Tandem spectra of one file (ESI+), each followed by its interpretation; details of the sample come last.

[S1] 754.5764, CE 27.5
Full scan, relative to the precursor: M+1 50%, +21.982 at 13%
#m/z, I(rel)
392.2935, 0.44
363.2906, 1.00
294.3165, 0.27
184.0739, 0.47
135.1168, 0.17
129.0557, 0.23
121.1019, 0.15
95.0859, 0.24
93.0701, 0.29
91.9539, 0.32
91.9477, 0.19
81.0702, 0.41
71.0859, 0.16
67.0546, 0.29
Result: Ion formula C43H81NO7P+; adduct and structure open. (p = 1.00). It comes off at 845 s.
Fragment ions: 363.2906 C23H39O3+ | 294.3165 C20H40N+ | 184.0739 C5H15NO4P+ | 135.1168 C10H15+ | 129.0557 C6H9O3+ | 121.1019 C9H13+ | 95.0859 C7H11+ | 93.0701 C7H9+ | 81.0702 C6H9+ | 71.0859 C5H11+ | 67.0546 C5H7+

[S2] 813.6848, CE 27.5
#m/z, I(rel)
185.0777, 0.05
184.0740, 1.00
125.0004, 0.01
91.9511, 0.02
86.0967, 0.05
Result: [M+H]+ of SM 42:2;O2, C47H93N2O6P. (p = 0.98). It comes off at 851 s.
Fragment ions: 184.0740 C5H15NO4P+ | 86.0967 C5H12N+

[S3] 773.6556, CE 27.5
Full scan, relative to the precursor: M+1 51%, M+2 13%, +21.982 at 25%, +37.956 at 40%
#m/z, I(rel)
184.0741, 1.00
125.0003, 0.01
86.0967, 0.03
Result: [M+H]+ of SM 39:1;O2, C44H89N2O6P. (p = 0.97). It comes off at 848 s.
Fragment ions: 184.0741 C5H15NO4P+

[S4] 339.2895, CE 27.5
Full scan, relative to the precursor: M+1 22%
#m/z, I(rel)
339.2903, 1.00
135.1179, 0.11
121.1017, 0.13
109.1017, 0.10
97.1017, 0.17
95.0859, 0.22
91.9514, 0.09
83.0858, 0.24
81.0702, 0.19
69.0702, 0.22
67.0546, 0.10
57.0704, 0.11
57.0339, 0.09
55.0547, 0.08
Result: Ion formula C21H39O3+; adduct and structure open. May be an in-source fragment. (p = 1.00). It comes off at 846 s.
Fragment ions: 339.2903 C21H39O3+ precursor | 135.1179 C10H15+ | 121.1017 C9H13+ | 109.1017 C8H13+ | 97.1017 C7H13+ | 95.0859 C7H11+ | 83.0858 C6H11+ | 81.0702 C6H9+ | 69.0702 C5H9+ | 67.0546 C5H7+ | 57.0704 C4H9+ | 57.0339 C3H5O+ | 55.0547 C4H7+

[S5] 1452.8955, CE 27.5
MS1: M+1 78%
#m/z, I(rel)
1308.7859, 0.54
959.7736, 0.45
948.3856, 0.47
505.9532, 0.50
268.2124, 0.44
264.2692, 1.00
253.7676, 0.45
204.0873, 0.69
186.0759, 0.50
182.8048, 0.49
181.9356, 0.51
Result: Unassigned. It comes off at 840 s.

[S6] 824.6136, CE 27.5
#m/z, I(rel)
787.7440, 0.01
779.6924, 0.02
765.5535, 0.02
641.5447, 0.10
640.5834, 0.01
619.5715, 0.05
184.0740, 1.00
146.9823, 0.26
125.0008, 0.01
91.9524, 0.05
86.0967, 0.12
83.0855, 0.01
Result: C47H87NO8P+; most likely C47H86NO8P as [M+H]+. No structure assigned. (p = 0.95). It comes off at 837 s.
Fragment ions: 619.5715 C40H75O4+ | 184.0740 C5H15NO4P+ | 86.0967 C5H12N+

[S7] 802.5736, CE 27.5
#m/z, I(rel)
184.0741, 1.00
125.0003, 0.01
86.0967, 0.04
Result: Ion formula C45H82NNaO7P+; adduct and structure open. Another ion of the same compound would help confirm this. (p = 0.92). It comes off at 846 s.

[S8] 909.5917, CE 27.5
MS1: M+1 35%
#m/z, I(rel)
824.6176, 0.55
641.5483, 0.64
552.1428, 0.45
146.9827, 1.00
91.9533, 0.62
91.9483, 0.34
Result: Unknown. It comes off at 858 s.

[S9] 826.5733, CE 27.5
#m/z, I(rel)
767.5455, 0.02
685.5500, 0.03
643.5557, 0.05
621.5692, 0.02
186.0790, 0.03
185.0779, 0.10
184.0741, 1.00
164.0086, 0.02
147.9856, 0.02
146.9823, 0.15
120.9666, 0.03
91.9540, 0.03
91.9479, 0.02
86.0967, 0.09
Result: Ion formula C47H82NNaO7P+; adduct and structure open. Another ion of the same compound would help confirm this. (p = 0.90). It comes off at 855 s.
Fragment ions: 146.9823 C2H5NaO4P+ | 86.0967 C5H12N+

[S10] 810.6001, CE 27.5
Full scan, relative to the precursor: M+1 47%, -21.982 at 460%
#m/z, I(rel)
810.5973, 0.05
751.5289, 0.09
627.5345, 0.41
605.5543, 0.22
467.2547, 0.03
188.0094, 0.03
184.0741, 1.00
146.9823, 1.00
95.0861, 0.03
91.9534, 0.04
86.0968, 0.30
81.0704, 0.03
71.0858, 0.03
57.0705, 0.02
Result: Ion formula C44H86NNaO8P+; adduct and structure open. Class: Glycerophospholipids. (p = 0.95). It comes off at 840 s.
Fragment ions: 810.5973 C44H86NNaO8P+ precursor | 751.5289 C41H77NaO8P+ | 146.9823 C2H5NaO4P+ | 86.0968 C5H12N+

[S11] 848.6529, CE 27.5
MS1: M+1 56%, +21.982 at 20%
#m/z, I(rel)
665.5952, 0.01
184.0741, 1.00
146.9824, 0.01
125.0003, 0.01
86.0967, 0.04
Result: ether phosphatidylcholine; PC O-42:6; C50H90NO7P; [M+H]+. It comes off at 854 s.
Fragment ions: 184.0741 C5H15NO4P+ | 86.0967 C5H12N+

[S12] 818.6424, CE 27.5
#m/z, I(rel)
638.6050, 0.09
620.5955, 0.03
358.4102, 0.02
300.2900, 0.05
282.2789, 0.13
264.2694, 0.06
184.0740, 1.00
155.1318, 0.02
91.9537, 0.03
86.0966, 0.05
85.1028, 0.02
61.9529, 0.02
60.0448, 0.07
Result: Ion formula C47H90NNaO6P+; adduct and structure open. Another ion of the same compound would help confirm this. (p = 0.97). It comes off at 852 s.
Fragment ions: 300.2900 C18H38NO2+ | 282.2789 C18H36NO+ | 86.0966 C5H12N+ | 60.0448 C2H6NO+

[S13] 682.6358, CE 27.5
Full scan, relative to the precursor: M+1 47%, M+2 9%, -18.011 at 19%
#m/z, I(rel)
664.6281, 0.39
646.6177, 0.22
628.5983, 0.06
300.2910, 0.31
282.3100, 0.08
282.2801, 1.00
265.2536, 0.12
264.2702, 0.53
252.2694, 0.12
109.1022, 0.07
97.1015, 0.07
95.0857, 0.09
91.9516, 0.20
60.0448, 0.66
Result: C42H84NO5+; most likely C42H83NO5 as [M+H]+. No structure assigned. (p = 0.96). It comes off at 842 s.
Fragment ions: 664.6281 C42H82NO4+ | 646.6177 C42H80NO3+ | 300.2910 C18H38NO2+ | 282.2801 C18H36NO+ | 265.2536 C18H33O+ | 264.2702 C18H34N+ | 252.2694 C17H34N+ | 109.1022 C8H13+ | 97.1015 C7H13+ | 95.0857 C7H11+ | 60.0448 C2H6NO+

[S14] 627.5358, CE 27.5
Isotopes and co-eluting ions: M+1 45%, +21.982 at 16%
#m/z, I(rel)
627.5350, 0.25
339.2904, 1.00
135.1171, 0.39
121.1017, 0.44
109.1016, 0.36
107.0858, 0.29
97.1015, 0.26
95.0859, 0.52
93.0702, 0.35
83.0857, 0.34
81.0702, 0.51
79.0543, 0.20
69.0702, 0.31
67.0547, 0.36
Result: C41H71O4+; most likely C41H72O5 as [M+H-H2O]+. No structure assigned. (p = 0.97). It comes off at 845 s.
Fragment ions: 627.5350 C41H71O4+ precursor | 339.2904 C21H39O3+ | 135.1171 C10H15+ | 121.1017 C9H13+ | 109.1016 C8H13+ | 107.0858 C8H11+ | 97.1015 C7H13+ | 95.0859 C7H11+ | 93.0702 C7H9+ | 83.0857 C6H11+ | 81.0702 C6H9+ | 79.0543 C6H7+ | 69.0702 C5H9+ | 67.0547 C5H7+

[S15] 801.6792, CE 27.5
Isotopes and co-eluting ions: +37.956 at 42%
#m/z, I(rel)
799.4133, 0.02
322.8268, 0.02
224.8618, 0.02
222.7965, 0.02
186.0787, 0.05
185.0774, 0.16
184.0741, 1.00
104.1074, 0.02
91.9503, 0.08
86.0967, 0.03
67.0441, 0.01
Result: Unknown. It comes off at 857 s.

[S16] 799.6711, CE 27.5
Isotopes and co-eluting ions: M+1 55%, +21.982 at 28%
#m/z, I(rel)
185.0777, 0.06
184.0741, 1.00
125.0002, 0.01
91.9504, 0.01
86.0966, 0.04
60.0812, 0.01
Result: [M+H]+ of SM 41:2;O2, C46H91N2O6P (rule-based lipid annotation). It comes off at 857 s.
Fragment ions: 184.0741 C5H15NO4P+

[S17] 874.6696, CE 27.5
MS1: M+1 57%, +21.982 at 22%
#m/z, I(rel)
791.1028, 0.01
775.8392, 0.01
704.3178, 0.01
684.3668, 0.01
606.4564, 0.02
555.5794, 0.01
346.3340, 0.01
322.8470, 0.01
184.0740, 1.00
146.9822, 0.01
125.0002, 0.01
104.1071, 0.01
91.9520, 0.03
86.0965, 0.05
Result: ether phosphatidylcholine; PC O-44:7; C52H92NO7P; [M+H]+. It comes off at 842 s.
Fragment ions: 184.0740 C5H15NO4P+ | 86.0965 C5H12N+

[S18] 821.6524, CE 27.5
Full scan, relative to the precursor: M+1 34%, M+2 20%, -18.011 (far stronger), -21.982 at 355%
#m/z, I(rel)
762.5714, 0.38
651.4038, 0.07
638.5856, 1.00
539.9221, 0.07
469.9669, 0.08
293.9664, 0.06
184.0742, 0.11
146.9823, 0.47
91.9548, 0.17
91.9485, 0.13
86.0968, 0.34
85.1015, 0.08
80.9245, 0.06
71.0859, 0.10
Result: [M+Na]+ of SM 41:2;O2, C46H91N2O6P. (p = 0.94). It comes off at 857 s.
Fragment ions: 146.9823 C2H5NaO4P+ | 86.0968 C5H12N+ | 85.1015 C6H13+ | 71.0859 C5H11+

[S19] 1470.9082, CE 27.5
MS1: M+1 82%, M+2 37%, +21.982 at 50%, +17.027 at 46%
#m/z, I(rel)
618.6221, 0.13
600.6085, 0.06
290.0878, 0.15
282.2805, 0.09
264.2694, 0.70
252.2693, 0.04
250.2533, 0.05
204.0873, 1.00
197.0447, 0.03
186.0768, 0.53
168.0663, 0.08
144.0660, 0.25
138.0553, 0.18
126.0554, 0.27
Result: Not annotated. It comes off at 842 s.

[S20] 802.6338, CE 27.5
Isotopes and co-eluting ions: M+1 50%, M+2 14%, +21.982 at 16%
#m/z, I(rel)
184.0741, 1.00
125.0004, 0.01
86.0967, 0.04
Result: [M+H]+ of PC 37:1, C45H88NO8P. (p = 1.00). It comes off at 857 s.
Fragment ions: 184.0741 C5H15NO4P+

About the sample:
Source: Mus musculus
Acquired on: Thermo Q Exactive Orbitrap
Run details: treatment: vehicle; medium: linoleic acid-enriched diet; material: blood plasma; sample source: Plasma; chromatography: Reversed phase; Thermo Acclaim C30 (150 x 2.1mm,3um); diet: LA
Title: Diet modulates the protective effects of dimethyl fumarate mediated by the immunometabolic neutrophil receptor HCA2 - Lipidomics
